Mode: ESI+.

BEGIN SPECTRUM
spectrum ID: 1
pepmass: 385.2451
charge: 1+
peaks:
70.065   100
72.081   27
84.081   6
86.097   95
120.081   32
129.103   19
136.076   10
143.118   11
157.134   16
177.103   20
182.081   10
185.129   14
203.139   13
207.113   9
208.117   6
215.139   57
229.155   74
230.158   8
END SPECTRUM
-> Ion C18H33N4O5+, likely [M+H]+ of C18H32N4O5; structure open. tR 2.5 min.

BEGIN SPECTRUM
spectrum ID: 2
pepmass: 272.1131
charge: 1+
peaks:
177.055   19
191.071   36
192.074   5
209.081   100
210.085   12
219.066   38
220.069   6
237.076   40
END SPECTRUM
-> Ion C12H18NO6+, likely [M+NH4]+ of C12H14O6; structure open. tR 2.7 min.

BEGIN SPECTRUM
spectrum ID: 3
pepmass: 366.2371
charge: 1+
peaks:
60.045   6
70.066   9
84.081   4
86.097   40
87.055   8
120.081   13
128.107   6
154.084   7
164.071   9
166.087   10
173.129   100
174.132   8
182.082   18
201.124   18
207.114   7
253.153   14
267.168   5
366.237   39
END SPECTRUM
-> Ion C17H33N3NaO4+, likely [M+Na]+ of C17H33N3O4; structure open. tR 2.7 min.

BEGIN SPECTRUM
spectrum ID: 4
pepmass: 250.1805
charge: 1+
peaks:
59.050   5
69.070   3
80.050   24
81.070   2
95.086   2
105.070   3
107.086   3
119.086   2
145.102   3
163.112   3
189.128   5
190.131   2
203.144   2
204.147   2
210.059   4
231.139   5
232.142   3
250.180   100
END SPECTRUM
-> The ion is C15H24NO2+. tR 2.8 min.

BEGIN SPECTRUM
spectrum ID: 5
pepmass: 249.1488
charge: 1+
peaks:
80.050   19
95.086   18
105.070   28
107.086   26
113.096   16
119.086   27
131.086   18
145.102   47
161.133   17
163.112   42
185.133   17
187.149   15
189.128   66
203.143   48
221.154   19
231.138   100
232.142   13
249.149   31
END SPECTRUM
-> The ion is C15H21O3+. tR 2.8 min.

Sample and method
Organism or sample type: Homo sapiens
MS platform: Q Exactive
Preparation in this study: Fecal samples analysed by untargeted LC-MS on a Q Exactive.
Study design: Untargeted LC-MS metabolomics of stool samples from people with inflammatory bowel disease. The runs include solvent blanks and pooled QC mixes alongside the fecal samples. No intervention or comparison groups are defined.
Clinical group: inflammatory bowel disease
Material: feces
Data set: IBD Stool Samples Metabolomics
Keywords: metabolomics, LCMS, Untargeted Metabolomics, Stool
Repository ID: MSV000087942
